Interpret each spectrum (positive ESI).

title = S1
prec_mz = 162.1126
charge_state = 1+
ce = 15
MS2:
102.090 (rel. 100) <C5H12NO+ (C2H4O2 lost)>
162.112 (rel. 46) <C7H16NO3+ (precursor)>
122.100 (rel. 32)
106.065 (rel. 21)
136.958 (rel. 19)
162.116 (rel. 13)
-> The ion is C7H16NO3+. It comes off at 45 s.

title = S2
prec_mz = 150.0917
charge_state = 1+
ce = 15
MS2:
150.091 (rel. 100) <C9H12NO+ (precursor)>
108.045 (rel. 65) <C6H6NO+ (C3H6 lost)>
109.053 (rel. 21)
136.012 (rel. 13)
120.047 (rel. 11)
110.038 (rel. 9)
104.052 (rel. 9)
110.061 (rel. 6) <C6H8NO+ (C3H4 lost)>
111.042 (rel. 5)
110.033 (rel. 3)
106.067 (rel. 3)
103.136 (rel. 2)
126.057 (rel. 2)
110.056 (rel. 2)
108.018 (rel. 2)
110.065 (rel. 2)
140.126 (rel. 2)
135.068 (rel. 2)
137.022 (rel. 2)
134.082 (rel. 2)
121.954 (rel. 2)
134.062 (rel. 2)
-> The ion is C9H12NO+. It comes off at 104 s.
Possible structures for C9H11NO [M+H]+ (probability): 4-(prop-2-enylamino)phenol, C=CCNc1ccc(O)cc1: 0.14; 4-(cyclopropylamino)phenol, Oc1ccc(NC2CC2)cc1: 0.05; something else: 0.81

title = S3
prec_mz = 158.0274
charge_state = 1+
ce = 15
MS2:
113.030 (rel. 100)
158.028 (rel. 97) <C6H8NO2S+ (precursor)>
143.074 (rel. 29)
112.021 (rel. 27) <C5H6NS+ (CH2O2 lost)>
115.054 (rel. 19)
119.036 (rel. 19)
144.044 (rel. 18)
142.065 (rel. 18)
128.052 (rel. 9)
116.050 (rel. 9)
132.082 (rel. 7)
147.069 (rel. 7)
145.079 (rel. 7)
117.058 (rel. 6)
145.060 (rel. 6)
106.065 (rel. 6)
130.066 (rel. 6)
103.057 (rel. 6)
112.001 (rel. 6)
140.046 (rel. 5)
143.068 (rel. 5)
118.063 (rel. 5)
141.055 (rel. 4)
115.024 (rel. 4)
135.043 (rel. 4)
108.937 (rel. 4)
112.025 (rel. 4)
107.048 (rel. 3)
144.060 (rel. 3)
156.082 (rel. 3)
119.067 (rel. 3)
109.845 (rel. 3)
130.061 (rel. 3)
145.075 (rel. 3)
133.014 (rel. 2)
144.055 (rel. 2)
-> Ion C6H8NO2S+, likely [M+H]+ of C6H7NO2S; structure open. It comes off at 116 s.
Possible structures for C6H7NO2S [M+H]+ (probability): Cc1ncsc1CC(=O)O: 0.19; something else: 0.81

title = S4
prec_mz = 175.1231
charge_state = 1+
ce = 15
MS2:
144.081 (rel. 100) <C10H10N+ (CH5N lost)>
175.122 (rel. 66) <C11H15N2+ (precursor)>
148.113 (rel. 61) <C10H14N+ (HCN lost)>
132.081 (rel. 55) <C9H10N+ (C2H5N lost)>
107.074 (rel. 46)
145.085 (rel. 45)
158.095 (rel. 39)
130.065 (rel. 39) <C9H8N+ (C2H7N lost)>
146.096 (rel. 38) <C10H12N+ (CH3N lost)>
131.072 (rel. 28)
133.088 (rel. 22)
173.085 (rel. 19)
117.057 (rel. 19)
106.065 (rel. 19) <C7H8N+ (C4H7N lost)>
132.046 (rel. 18)
115.055 (rel. 18) <C9H7+ (C2H8N2 lost)>
118.064 (rel. 17) <C8H8N+ (C3H7N lost)>
142.064 (rel. 15)
103.056 (rel. 13)
120.083 (rel. 12)
133.080 (rel. 12)
159.095 (rel. 12)
156.083 (rel. 12)
119.074 (rel. 11)
143.075 (rel. 11)
132.068 (rel. 11)
134.034 (rel. 10)
106.039 (rel. 9)
160.097 (rel. 8)
159.088 (rel. 8)
161.024 (rel. 8)
104.050 (rel. 8) <C7H6N+ (C4H9N lost)>
108.044 (rel. 8)
105.032 (rel. 8)
128.049 (rel. 8)
115.040 (rel. 7)
-> Ion C11H15N2+, likely [M+H]+ of C11H14N2; structure open. It comes off at 118 s.

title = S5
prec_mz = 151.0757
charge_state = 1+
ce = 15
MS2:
123.081 (rel. 100) <C8H11O+ (CO lost)>
105.069 (rel. 60) <C8H9+ (CH2O2 lost)>
136.053 (rel. 33)
118.042 (rel. 30)
151.077 (rel. 27) <C9H11O2+ (precursor)>
112.051 (rel. 24)
113.967 (rel. 22)
114.047 (rel. 17)
115.057 (rel. 16)
109.007 (rel. 15)
-> The ion is C9H11O2+. It comes off at 335 s.

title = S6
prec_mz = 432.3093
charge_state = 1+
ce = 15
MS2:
414.300 (rel. 100) <C26H40NO3+ (H2O lost)>
321.258 (rel. 63) <C24H33+ (C2H9NO4 lost)>
339.265 (rel. 54)
147.118 (rel. 42) <C11H15+>
134.972 (rel. 40)
201.165 (rel. 34) <C15H21+>
415.298 (rel. 33)
139.932 (rel. 33)
105.071 (rel. 31) <C8H9+>
340.276 (rel. 27)
157.103 (rel. 26)
265.196 (rel. 22)
175.148 (rel. 22) <C13H19+>
158.084 (rel. 21)
119.086 (rel. 20) <C9H11+>
169.103 (rel. 17) <C13H13+>
163.150 (rel. 17)
159.119 (rel. 17)
133.101 (rel. 16) <C10H13+>
243.170 (rel. 15)
322.260 (rel. 15)
158.080 (rel. 15)
238.146 (rel. 14)
217.196 (rel. 14) <C16H25+>
141.069 (rel. 14) <C11H9+>
163.113 (rel. 14) <C11H15O+>
109.101 (rel. 12) <C8H13+>
200.153 (rel. 12)
135.081 (rel. 12) <C9H11O+>
228.186 (rel. 11)
217.160 (rel. 11) <C15H21O+>
187.146 (rel. 11)
245.191 (rel. 11) <C17H25O+ (C9H17NO3 lost)>
199.145 (rel. 11)
161.133 (rel. 11) <C12H17+>
121.103 (rel. 10)
-> The ion is C26H42NO4+. It comes off at 432 s.

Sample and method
Mass spectrometer: Waters SYNAPT G2-S
